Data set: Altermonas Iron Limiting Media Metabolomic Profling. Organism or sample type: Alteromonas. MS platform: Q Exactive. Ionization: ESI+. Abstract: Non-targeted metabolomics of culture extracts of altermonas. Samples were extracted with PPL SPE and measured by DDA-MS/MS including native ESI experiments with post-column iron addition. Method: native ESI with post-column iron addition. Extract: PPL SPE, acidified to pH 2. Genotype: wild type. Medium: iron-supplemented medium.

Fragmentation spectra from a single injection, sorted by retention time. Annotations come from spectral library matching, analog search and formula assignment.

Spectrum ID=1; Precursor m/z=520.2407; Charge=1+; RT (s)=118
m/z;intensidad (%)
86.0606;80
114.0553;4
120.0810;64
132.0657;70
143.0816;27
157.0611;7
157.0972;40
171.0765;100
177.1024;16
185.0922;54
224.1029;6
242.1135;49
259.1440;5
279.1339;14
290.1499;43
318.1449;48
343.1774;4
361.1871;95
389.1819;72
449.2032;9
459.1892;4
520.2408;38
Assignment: Ion C24H34N5O8+, likely [M+H]+ of C24H33N5O8; structure open. Class: Carboxylic acids and derivatives.
Ranked candidates for C24H33N5O8 [M+H]+: CC(N)C(=O)N1CC(O)CC1C(=O)NCC(=O)NC(Cc1ccccc1)C(=O)N1CC(O)CC1C(=O)O (in silico): 0.17 | something else: 0.83
Peaks: 520.2408 = C24H34N5O8+ (precursor) | 459.1892 = C22H27N4O7+ (loss of C2H7NO) | 449.2032 = C21H29N4O7+ (loss of C3H5NO) | 389.1819 = C19H25N4O5+ | 318.1449 = C16H20N3O4+ | 290.1499 = C15H20N3O3+ | 279.1339 = C14H19N2O4+ | 259.1440 = C15H19N2O2+ | 242.1135 = C10H16N3O4+ | 224.1029 = C10H14N3O3+ | 185.0922 = C8H13N2O3+ | 177.1024 = C10H13N2O+ | 171.0765 = C7H11N2O3+ | 157.0972 = C7H13N2O2+ | 157.0611 = C6H9N2O3+ | 143.0816 = C6H11N2O2+ | 132.0657 = C5H10NO3+ | 120.0810 = C8H10N+ | 114.0553 = C5H8NO2+ | 86.0606 = C4H8NO+

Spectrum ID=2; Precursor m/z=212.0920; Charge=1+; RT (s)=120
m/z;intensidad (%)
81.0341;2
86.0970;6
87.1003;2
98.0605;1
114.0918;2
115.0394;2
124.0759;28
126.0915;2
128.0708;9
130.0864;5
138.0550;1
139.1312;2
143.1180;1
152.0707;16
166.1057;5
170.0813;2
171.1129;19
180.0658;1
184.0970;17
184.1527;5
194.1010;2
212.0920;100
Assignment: The ion is C10H14NO4+.
Peaks: 212.0920 = C10H14NO4+ (precursor) | 184.0970 = C9H14NO3+ (loss of CO) | 170.0813 = C8H12NO3+ (loss of C2H2O) | 152.0707 = C8H10NO2+ (loss of C2H4O2) | 130.0864 = C6H12NO2+ (loss of C4H2O2) | 128.0708 = C6H10NO2+ (loss of C4H4O2) | 126.0915 = C7H12NO+ (loss of C3H2O3) | 124.0759 = C7H10NO+ (loss of C3H4O3) | 115.0394 = C5H7O3+ (loss of C5H7NO) | 114.0918 = C6H12NO+ (loss of C4H2O3) | 98.0605 = C5H8NO+ | 81.0341 = C5H5O+

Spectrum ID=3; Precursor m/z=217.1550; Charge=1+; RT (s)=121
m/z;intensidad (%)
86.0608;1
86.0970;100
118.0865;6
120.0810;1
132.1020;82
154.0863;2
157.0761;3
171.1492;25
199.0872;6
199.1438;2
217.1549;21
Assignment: Ion C10H21N2O3+, likely [M+H]+ of C10H20N2O3; structure open. Class: Carboxylic acids and derivatives.
Peaks: 217.1549 = C10H21N2O3+ (precursor) | 171.1492 = C9H19N2O+ (loss of CH2O2) | 132.1020 = C6H14NO2+ (loss of C4H7NO) | 118.0865 = C5H12NO2+ (loss of C5H9NO) | 86.0970 = C5H12N+

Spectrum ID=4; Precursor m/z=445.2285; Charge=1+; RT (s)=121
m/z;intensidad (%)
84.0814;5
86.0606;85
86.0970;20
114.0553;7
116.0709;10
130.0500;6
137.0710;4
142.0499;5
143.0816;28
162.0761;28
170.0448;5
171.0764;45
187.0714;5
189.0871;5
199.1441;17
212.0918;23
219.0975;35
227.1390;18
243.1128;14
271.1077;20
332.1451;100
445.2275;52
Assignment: Ion C19H33N4O8+, likely [M+H]+ of C19H32N4O8; structure open.
Peaks: 445.2275 = C19H33N4O8+ (precursor) | 332.1451 = C13H22N3O7+ | 243.1128 = C14H15N2O2+ | 227.1390 = C11H19N2O3+ | 219.0975 = C8H15N2O5+ | 212.0918 = C10H14NO4+ | 199.1441 = C10H19N2O2+ | 189.0871 = C7H13N2O4+ | 187.0714 = C7H11N2O4+ | 171.0764 = C7H11N2O3+ | 170.0448 = C7H8NO4+ | 162.0761 = C6H12NO4+ | 143.0816 = C6H11N2O2+ | 142.0499 = C6H8NO3+ | 137.0710 = C7H9N2O+ | 130.0500 = C5H8NO3+ | 116.0709 = C5H10NO2+ | 114.0553 = C5H8NO2+ | 86.0970 = C5H12N+ | 86.0606 = C4H8NO+ | 84.0814 = C5H10N+

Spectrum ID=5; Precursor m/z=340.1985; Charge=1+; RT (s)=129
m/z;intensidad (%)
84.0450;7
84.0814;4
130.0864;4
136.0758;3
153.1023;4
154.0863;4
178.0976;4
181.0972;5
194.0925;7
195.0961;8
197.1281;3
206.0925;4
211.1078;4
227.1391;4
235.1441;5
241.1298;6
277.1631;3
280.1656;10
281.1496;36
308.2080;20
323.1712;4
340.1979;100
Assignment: Ion formula probably C15H26N5O4+.
Peaks: 340.1979 = C15H26N5O4+ (precursor) | 323.1712 = C15H23N4O4+ (loss of NH3) | 281.1496 = C14H21N2O4+ (loss of CH5N3) | 280.1656 = C14H22N3O3+ (loss of CH4N2O) | 241.1298 = C10H17N4O3+ (loss of C5H9NO) | 235.1441 = C13H19N2O2+ | 227.1391 = C11H19N2O3+ | 211.1078 = C10H15N2O3+ | 206.0925 = C10H12N3O2+ | 197.1281 = C10H17N2O2+ | 194.0925 = C9H12N3O2+ | 181.0972 = C9H13N2O2+ | 178.0976 = C9H12N3O+ | 154.0863 = C8H12NO2+ | 153.1023 = C8H13N2O+ | 136.0758 = C8H10NO+ | 130.0864 = C6H12NO2+ | 84.0814 = C5H10N+ | 84.0450 = C4H6NO+

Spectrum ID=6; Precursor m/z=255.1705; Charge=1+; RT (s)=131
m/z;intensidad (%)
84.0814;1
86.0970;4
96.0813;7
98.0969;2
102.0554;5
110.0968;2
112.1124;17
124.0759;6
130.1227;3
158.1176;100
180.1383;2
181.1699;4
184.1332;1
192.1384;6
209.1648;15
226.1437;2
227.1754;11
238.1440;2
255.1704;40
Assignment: Ion C13H23N2O3+, likely [M+H]+ of C13H22N2O3; structure open. Class: Carboxylic acids and derivatives.
Peaks: 255.1704 = C13H23N2O3+ (precursor) | 227.1754 = C12H23N2O2+ (loss of CO) | 209.1648 = C12H21N2O+ (loss of CH2O2) | 192.1384 = C12H18NO+ (loss of CH5NO2) | 181.1699 = C11H21N2+ (loss of C2H2O3) | 158.1176 = C8H16NO2+ (loss of C5H7NO) | 124.0759 = C7H10NO+ | 112.1124 = C7H14N+ | 102.0554 = C4H8NO2+ | 96.0813 = C6H10N+ | 86.0970 = C5H12N+

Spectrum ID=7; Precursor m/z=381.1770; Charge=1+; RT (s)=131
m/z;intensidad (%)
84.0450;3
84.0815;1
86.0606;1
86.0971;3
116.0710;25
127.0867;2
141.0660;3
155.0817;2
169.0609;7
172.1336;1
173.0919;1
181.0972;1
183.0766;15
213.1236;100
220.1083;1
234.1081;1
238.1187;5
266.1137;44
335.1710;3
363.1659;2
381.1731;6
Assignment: Ion C17H25N4O6+, likely [M+H]+ of C17H24N4O6; structure open. Class: Polypeptides.
Ranked candidates for C17H24N4O6 [M+H]+: O=C1CCC(C(=O)NCC(=O)N2CCCC2C(=O)N2CCCC2C(=O)O)N1 (in silico): 0.19 | something else: 0.81
Peaks: 381.1731 = C17H25N4O6+ (precursor) | 266.1137 = C12H16N3O4+ | 238.1187 = C11H16N3O3+ | 213.1236 = C10H17N2O3+ | 183.0766 = C8H11N2O3+ | 169.0609 = C7H9N2O3+ | 116.0710 = C5H10NO2+

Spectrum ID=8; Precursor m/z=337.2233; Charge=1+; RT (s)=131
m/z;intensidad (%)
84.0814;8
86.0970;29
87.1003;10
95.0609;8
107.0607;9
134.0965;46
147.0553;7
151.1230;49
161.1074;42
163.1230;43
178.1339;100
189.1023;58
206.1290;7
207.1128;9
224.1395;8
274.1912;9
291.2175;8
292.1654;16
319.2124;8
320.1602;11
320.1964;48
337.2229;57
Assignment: Ion C17H29N4O3+, likely [M+H]+ of C17H28N4O3; structure open. Class: Carboxylic acids and derivatives.
Peaks: 337.2229 = C17H29N4O3+ (precursor) | 320.1964 = C17H26N3O3+ (loss of NH3) | 319.2124 = C17H27N4O2+ (loss of H2O) | 292.1654 = C15H22N3O3+ (loss of C2H7N) | 291.2175 = C16H27N4O+ (loss of CH2O2) | 274.1912 = C16H24N3O+ (loss of CH5NO2) | 224.1395 = C11H18N3O2+ | 207.1128 = C11H15N2O2+ | 206.1290 = C11H16N3O+ | 189.1023 = C11H13N2O+ | 178.1339 = C10H16N3+ | 163.1230 = C10H15N2+ | 161.1074 = C10H13N2+ | 151.1230 = C9H15N2+ | 147.0553 = C8H7N2O+ | 134.0965 = C9H12N+ | 107.0607 = C6H7N2+ | 95.0609 = C5H7N2+ | 86.0970 = C5H12N+ | 84.0814 = C5H10N+

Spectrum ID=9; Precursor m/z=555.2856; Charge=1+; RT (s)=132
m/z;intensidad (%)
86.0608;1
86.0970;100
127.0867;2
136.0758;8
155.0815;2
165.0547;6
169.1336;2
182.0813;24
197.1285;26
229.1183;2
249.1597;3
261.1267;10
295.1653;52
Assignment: The ion is C26H43N4O7S+. Class: Polypeptides.
Peaks: 295.1653 = C15H23N2O4+ | 197.1285 = C10H17N2O2+ | 182.0813 = C9H12NO3+ | 165.0547 = C9H9O3+ | 136.0758 = C8H10NO+ | 86.0970 = C5H12N+

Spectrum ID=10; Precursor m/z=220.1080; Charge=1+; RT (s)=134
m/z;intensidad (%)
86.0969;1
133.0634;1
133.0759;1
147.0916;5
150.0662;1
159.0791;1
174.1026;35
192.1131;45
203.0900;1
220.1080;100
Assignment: Ion C11H14N3O2+, likely [M+H]+ of C11H13N3O2; structure open.
Peaks: 220.1080 = C11H14N3O2+ (precursor) | 192.1131 = C10H14N3O+ (loss of CO) | 174.1026 = C10H12N3+ (loss of CH2O2) | 147.0916 = C9H11N2+ (loss of C2H3NO2)

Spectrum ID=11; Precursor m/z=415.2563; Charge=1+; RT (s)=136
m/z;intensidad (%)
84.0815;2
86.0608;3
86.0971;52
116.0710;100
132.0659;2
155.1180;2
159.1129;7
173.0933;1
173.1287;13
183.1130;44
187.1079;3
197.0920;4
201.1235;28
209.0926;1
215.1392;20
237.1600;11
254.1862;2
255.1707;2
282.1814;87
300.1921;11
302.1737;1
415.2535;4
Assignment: Ion C19H35N4O6+, likely [M+H]+ of C19H34N4O6; structure open. Class: Polypeptides.
Ranked candidates for C19H34N4O6 [M+H]+: CCC(C)C(N)C(=O)NC(CO)C(=O)NC(C(=O)N1CCCC1C(=O)O)C(C)C (in silico): 0.16 | something else: 0.84
Peaks: 415.2535 = C19H35N4O6+ (precursor) | 300.1921 = C14H26N3O4+ | 282.1814 = C14H24N3O3+ | 237.1600 = C13H21N2O2+ | 215.1392 = C10H19N2O3+ | 201.1235 = C9H17N2O3+ | 197.0920 = C9H13N2O3+ | 183.1130 = C9H15N2O2+ | 173.1287 = C8H17N2O2+ | 159.1129 = C7H15N2O2+ | 116.0710 = C5H10NO2+ | 86.0971 = C5H12N+

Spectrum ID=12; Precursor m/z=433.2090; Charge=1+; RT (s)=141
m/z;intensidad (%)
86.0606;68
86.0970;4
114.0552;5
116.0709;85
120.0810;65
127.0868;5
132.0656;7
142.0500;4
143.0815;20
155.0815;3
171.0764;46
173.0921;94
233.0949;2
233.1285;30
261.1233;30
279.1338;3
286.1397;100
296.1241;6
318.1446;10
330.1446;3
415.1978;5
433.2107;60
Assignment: Ion C21H29N4O6+, likely [M+H]+ of C21H28N4O6; structure open. Class: Carboxylic acids and derivatives.
Ranked candidates for C21H28N4O6 [M+H]+: NC(Cc1ccccc1)C(=O)N1CC(O)CC1C(=O)NCC(=O)N1CCCC1C(=O)O (in silico): 0.22 | something else: 0.78
Peaks: 433.2107 = C21H29N4O6+ (precursor) | 415.1978 = C21H27N4O5+ (loss of H2O) | 318.1446 = C16H20N3O4+ | 296.1241 = C13H18N3O5+ | 286.1397 = C12H20N3O5+ | 261.1233 = C14H17N2O3+ | 233.1285 = C13H17N2O2+ | 173.0921 = C7H13N2O3+ | 171.0764 = C7H11N2O3+ | 143.0815 = C6H11N2O2+ | 142.0500 = C6H8NO3+ | 132.0656 = C5H10NO3+ | 127.0868 = C6H11N2O+ | 120.0810 = C8H10N+ | 116.0709 = C5H10NO2+ | 114.0552 = C5H8NO2+ | 86.0970 = C5H12N+ | 86.0606 = C4H8NO+

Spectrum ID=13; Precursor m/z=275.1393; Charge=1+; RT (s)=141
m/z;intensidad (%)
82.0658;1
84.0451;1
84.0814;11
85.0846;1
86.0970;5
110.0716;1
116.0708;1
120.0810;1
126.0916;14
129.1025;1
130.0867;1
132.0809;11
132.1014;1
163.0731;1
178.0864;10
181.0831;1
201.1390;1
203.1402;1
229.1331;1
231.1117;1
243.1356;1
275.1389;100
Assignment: The ion is C15H19N2O3+. Class: Carboxylic acids and derivatives.
Ranked candidates for C15H18N2O3 [M+H]+: O=C(O)C(Cc1ccccc1)NC(=O)C1CCC=CN1 (in silico): 0.07 | O=C(O)C1CCCN1C(=O)C1Cc2ccccc2CN1: 0.07 | O=C(O)C1Cc2ccccc2CN1C(=O)C1CCCN1: 0.03 | something else: 0.83
Peaks: 275.1389 = C15H19N2O3+ (precursor) | 229.1331 = C14H17N2O+ (loss of CH2O2) | 201.1390 = C13H17N2+ (loss of C2H2O3) | 178.0864 = C10H12NO2+ (loss of C5H7NO) | 132.1014 = C6H14NO2+ | 132.0809 = C9H10N+ | 130.0867 = C6H12NO2+ | 129.1025 = C6H13N2O+ | 126.0916 = C7H12NO+ | 120.0810 = C8H10N+ | 116.0708 = C5H10NO2+ | 86.0970 = C5H12N+ | 84.0814 = C5H10N+ | 84.0451 = C4H6NO+ | 82.0658 = C5H8N+

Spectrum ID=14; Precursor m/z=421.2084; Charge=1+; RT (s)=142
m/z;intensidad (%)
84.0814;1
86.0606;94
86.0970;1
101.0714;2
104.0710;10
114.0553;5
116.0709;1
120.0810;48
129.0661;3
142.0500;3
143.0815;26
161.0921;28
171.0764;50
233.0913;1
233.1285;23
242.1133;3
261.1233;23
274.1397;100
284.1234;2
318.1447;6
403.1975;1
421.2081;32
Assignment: Ion C20H29N4O6+, likely [M+H]+ of C20H28N4O6; structure open.
Peaks: 421.2081 = C20H29N4O6+ (precursor) | 318.1447 = C16H20N3O4+ | 274.1397 = C11H20N3O5+ | 261.1233 = C14H17N2O3+ | 233.1285 = C13H17N2O2+ | 171.0764 = C7H11N2O3+ | 161.0921 = C6H13N2O3+ | 143.0815 = C6H11N2O2+ | 120.0810 = C8H10N+ | 114.0553 = C5H8NO2+ | 104.0710 = C4H10NO2+ | 86.0606 = C4H8NO+

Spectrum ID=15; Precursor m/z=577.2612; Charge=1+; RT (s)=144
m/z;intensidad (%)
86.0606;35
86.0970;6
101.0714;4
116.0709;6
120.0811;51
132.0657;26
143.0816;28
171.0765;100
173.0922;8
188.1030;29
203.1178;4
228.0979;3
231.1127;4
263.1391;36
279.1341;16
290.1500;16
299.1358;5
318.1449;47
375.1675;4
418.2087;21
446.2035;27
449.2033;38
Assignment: Ion C26H37N6O9+, likely [M+H]+ of C26H36N6O9; structure open.
Peaks: 449.2033 = C21H29N4O7+ | 446.2035 = C21H28N5O6+ | 375.1675 = C18H23N4O5+ | 318.1449 = C16H20N3O4+ | 299.1358 = C12H19N4O5+ | 290.1500 = C15H20N3O3+ | 279.1341 = C14H19N2O4+ | 263.1391 = C14H19N2O3+ | 203.1178 = C12H15N2O+ | 188.1030 = C7H14N3O3+ | 173.0922 = C7H13N2O3+ | 171.0765 = C7H11N2O3+ | 143.0816 = C6H11N2O2+ | 132.0657 = C5H10NO3+ | 120.0811 = C8H10N+ | 116.0709 = C5H10NO2+ | 101.0714 = C4H9N2O+ | 86.0970 = C5H12N+ | 86.0606 = C4H8NO+

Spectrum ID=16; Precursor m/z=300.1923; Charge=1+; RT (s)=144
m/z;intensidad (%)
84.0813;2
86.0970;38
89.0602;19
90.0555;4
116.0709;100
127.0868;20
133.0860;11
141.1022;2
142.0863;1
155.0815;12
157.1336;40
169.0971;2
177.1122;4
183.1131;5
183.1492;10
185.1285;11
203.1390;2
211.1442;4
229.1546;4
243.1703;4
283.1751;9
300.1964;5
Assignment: Ion C14H26N3O4+, likely [M+H]+ of C14H25N3O4; structure open. Class: Carboxylic acids and derivatives.
Ranked candidates for C14H25N3O4 [M+H]+: Ala-Ile-Pro, CCC(C)C(NC(=O)C(C)N)C(=O)N1CCCC1C(=O)O: 0.07 | Leu-Ala-Pro, CC(C)CC(N)C(=O)NC(C)C(=O)N1CCCC1C(=O)O: 0.07 | Ala-Leu-Pro, CC(C)CC(NC(=O)C(C)N)C(=O)N1CCCC1C(=O)O: 0.03 | Ile-Ala-Pro, CCC(C)C(N)C(=O)NC(C)C(=O)N1CCCC1C(=O)O: 0.03 | something else: 0.80
Peaks: 185.1285 = C9H17N2O2+ | 183.1492 = C10H19N2O+ | 183.1131 = C9H15N2O2+ | 157.1336 = C8H17N2O+ | 155.0815 = C7H11N2O2+ | 127.0868 = C6H11N2O+ | 116.0709 = C5H10NO2+ | 90.0555 = C3H8NO2+ | 86.0970 = C5H12N+

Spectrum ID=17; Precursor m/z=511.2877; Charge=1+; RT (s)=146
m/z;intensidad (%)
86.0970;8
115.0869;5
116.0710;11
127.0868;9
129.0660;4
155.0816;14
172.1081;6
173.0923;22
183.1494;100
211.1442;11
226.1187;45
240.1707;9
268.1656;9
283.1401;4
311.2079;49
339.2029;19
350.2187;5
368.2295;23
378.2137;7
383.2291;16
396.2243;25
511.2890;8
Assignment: Ion C23H39N6O7+, likely [M+H]+ of C23H38N6O7; structure open. Class: Polypeptides.
Peaks: 511.2890 = C23H39N6O7+ (precursor) | 396.2243 = C18H30N5O5+ | 383.2291 = C18H31N4O5+ | 378.2137 = C18H28N5O4+ | 368.2295 = C17H30N5O4+ | 339.2029 = C16H27N4O4+ | 283.1401 = C12H19N4O4+ | 268.1656 = C13H22N3O3+ | 240.1707 = C12H22N3O2+ | 226.1187 = C10H16N3O3+ | 211.1442 = C11H19N2O2+ | 183.1494 = C10H19N2O+ | 173.0923 = C7H13N2O3+ | 172.1081 = C7H14N3O2+ | 155.0816 = C7H11N2O2+ | 129.0660 = C5H9N2O2+ | 127.0868 = C6H11N2O+ | 116.0710 = C5H10NO2+ | 115.0869 = C5H11N2O+ | 86.0970 = C5H12N+

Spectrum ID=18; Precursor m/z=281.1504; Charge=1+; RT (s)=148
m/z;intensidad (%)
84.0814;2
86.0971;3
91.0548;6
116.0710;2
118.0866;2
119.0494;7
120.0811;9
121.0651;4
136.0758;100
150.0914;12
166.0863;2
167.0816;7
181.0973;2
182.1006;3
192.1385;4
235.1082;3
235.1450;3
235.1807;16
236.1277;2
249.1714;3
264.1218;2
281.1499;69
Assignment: Level 3: C14H20N2O4 | [M+H]+ | Tyrosyl-Valine or isomer | CC(C)C(NC(=O)C(N)Cc1ccc(O)cc1)C(=O)O. (Carboxylic acids and derivatives).
Peaks: 281.1499 = C14H21N2O4+ (precursor) | 236.1277 = C13H18NO3+ (loss of CH3NO) | 235.1450 = C13H19N2O2+ (loss of CH2O2) | 136.0758 = C8H10NO+ | 121.0651 = C8H9O+ | 120.0811 = C8H10N+ | 119.0494 = C8H7O+ | 118.0866 = C5H12NO2+ | 116.0710 = C5H10NO2+ | 91.0548 = C7H7+ | 86.0971 = C5H12N+ | 84.0814 = C5H10N+

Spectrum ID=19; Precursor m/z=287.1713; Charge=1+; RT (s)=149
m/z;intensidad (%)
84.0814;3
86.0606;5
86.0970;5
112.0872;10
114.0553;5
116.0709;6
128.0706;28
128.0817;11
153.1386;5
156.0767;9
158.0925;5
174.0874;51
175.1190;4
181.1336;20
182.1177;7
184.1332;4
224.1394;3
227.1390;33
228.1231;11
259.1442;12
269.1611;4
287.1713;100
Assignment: Ion C12H23N4O4+, likely [M+H]+ of C12H22N4O4; structure open.
Peaks: 287.1713 = C12H23N4O4+ (precursor) | 269.1611 = C12H21N4O3+ (loss of H2O) | 228.1231 = C11H18NO4+ (loss of CH5N3) | 227.1390 = C11H19N2O3+ (loss of CH4N2O) | 224.1394 = C11H18N3O2+ (loss of CH5NO2) | 184.1332 = C10H18NO2+ | 182.1177 = C10H16NO2+ | 181.1336 = C10H17N2O+ | 175.1190 = C6H15N4O2+ | 174.0874 = C6H12N3O3+ | 158.0925 = C6H12N3O2+ | 156.0767 = C6H10N3O2+ | 153.1386 = C9H17N2+ | 128.0817 = C5H10N3O+ | 128.0706 = C6H10NO2+ | 116.0709 = C5H10NO2+ | 114.0553 = C5H8NO2+ | 112.0872 = C5H10N3+ | 86.0970 = C5H12N+ | 86.0606 = C4H8NO+ | 84.0814 = C5H10N+

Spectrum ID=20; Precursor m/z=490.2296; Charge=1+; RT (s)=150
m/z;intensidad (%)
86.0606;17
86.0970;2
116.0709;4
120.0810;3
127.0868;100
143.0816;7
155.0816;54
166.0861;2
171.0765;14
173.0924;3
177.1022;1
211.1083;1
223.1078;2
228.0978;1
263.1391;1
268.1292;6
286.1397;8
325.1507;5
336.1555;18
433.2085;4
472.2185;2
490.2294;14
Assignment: Ion C23H32N5O7+, likely [M+H]+ of C23H31N5O7; structure open.
Ranked candidates for C23H31N5O7 [M+H]+: Gly-Phe-Hyp-Gly-Pro, NCC(=O)NC(Cc1ccccc1)C(=O)N1CC(O)CC1C(=O)NCC(=O)N1CCCC1C(=O)O: 0.49 | NCC(=O)N1CCCC1C(=O)N1CC(O)CC1C(=O)NCC(=O)NC(Cc1ccccc1)C(=O)O (in silico): 0.06 | something else: 0.45
Peaks: 490.2294 = C23H32N5O7+ (precursor) | 433.2085 = C21H29N4O6+ (loss of C2H3NO) | 336.1555 = C16H22N3O5+ | 325.1507 = C14H21N4O5+ | 286.1397 = C12H20N3O5+ | 268.1292 = C12H18N3O4+ | 171.0765 = C7H11N2O3+ | 155.0816 = C7H11N2O2+ | 143.0816 = C6H11N2O2+ | 127.0868 = C6H11N2O+ | 116.0709 = C5H10NO2+ | 86.0606 = C4H8NO+

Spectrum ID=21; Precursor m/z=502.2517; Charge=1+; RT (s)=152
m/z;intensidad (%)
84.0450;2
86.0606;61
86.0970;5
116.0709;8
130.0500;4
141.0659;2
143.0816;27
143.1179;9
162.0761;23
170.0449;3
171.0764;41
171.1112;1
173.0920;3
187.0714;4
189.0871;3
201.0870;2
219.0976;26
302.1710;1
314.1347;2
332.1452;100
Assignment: Ion C21H36N5O9+, likely [M+H]+ of C21H35N5O9; structure open.
Peaks: 332.1452 = C13H22N3O7+ | 219.0976 = C8H15N2O5+ | 187.0714 = C7H11N2O4+ | 171.0764 = C7H11N2O3+ | 162.0761 = C6H12NO4+ | 143.1179 = C7H15N2O+ | 143.0816 = C6H11N2O2+ | 116.0709 = C5H10NO2+ | 86.0970 = C5H12N+ | 86.0606 = C4H8NO+

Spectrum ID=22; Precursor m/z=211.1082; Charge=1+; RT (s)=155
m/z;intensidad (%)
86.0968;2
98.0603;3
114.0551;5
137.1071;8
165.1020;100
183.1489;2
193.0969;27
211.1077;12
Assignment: The ion is C10H15N2O3+. Class: Carboxylic acids and derivatives.
Peaks: 211.1077 = C10H15N2O3+ (precursor) | 193.0969 = C10H13N2O2+ (loss of H2O) | 165.1020 = C9H13N2O+ (loss of CH2O2) | 137.1071 = C8H13N2+ (loss of C2H2O3) | 114.0551 = C5H8NO2+ (loss of C5H7NO)

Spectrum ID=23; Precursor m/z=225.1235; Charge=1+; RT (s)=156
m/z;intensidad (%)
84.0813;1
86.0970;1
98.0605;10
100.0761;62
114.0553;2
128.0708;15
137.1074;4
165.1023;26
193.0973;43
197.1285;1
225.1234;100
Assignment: Ion C11H17N2O3+, likely [M+H]+ of C11H16N2O3; structure open. Class: Carboxylic acids and derivatives.
Ranked candidates for C11H16N2O3 [M+H]+: 5-methoxy-1,7-diazatricyclo[7.3.0.03,7]dodecane-2,8-dione, COC1CC2C(=O)N3CCCC3C(=O)N2C1: 0.24 | COC12CCCN1C(=O)C1CCCN1C2=O (in silico): 0.06 | something else: 0.70
Peaks: 225.1234 = C11H17N2O3+ (precursor) | 193.0973 = C10H13N2O2+ (loss of CH4O) | 165.1023 = C9H13N2O+ (loss of C2H4O2) | 137.1074 = C8H13N2+ (loss of C3H4O3) | 128.0708 = C6H10NO2+ (loss of C5H7NO) | 100.0761 = C5H10NO+ | 98.0605 = C5H8NO+

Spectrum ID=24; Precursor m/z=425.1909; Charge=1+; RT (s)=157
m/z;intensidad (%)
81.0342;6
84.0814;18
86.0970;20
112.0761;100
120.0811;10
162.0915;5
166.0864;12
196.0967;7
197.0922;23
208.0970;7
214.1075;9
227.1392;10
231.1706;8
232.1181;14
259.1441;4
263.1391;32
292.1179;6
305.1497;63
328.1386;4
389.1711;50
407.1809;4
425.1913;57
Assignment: Ion C20H29N2O8+, likely [M+H]+ of C20H28N2O8; structure open. Class: Carboxylic acids and derivatives.
Peaks: 425.1913 = C20H29N2O8+ (precursor) | 407.1809 = C20H27N2O7+ (loss of H2O) | 389.1711 = C20H25N2O6+ (loss of 2 H2O) | 305.1497 = C16H21N2O4+ | 292.1179 = C15H18NO5+ | 263.1391 = C14H19N2O3+ | 259.1441 = C15H19N2O2+ | 232.1181 = C10H18NO5+ | 231.1706 = C11H23N2O3+ | 227.1392 = C11H19N2O3+ | 214.1075 = C10H16NO4+ | 208.0970 = C11H14NO3+ | 197.0922 = C9H13N2O3+ | 196.0967 = C10H14NO3+ | 166.0864 = C9H12NO2+ | 162.0915 = C10H12NO+ | 120.0811 = C8H10N+ | 112.0761 = C6H10NO+ | 86.0970 = C5H12N+ | 84.0814 = C5H10N+ | 81.0342 = C5H5O+

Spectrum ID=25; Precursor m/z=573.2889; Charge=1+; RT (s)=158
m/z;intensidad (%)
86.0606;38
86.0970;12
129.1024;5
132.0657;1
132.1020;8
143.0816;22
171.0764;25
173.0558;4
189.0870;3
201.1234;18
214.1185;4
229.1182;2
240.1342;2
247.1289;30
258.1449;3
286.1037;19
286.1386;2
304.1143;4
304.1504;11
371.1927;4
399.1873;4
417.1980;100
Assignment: Ion C24H41N6O10+, likely [M+H]+ of C24H40N6O10; structure open.
Peaks: 417.1980 = C17H29N4O8+ | 304.1504 = C12H22N3O6+ | 304.1143 = C11H18N3O7+ | 286.1037 = C11H16N3O6+ | 247.1289 = C10H19N2O5+ | 201.1234 = C9H17N2O3+ | 173.0558 = C6H9N2O4+ | 171.0764 = C7H11N2O3+ | 143.0816 = C6H11N2O2+ | 132.1020 = C6H14NO2+ | 129.1024 = C6H13N2O+ | 86.0970 = C5H12N+ | 86.0606 = C4H8NO+
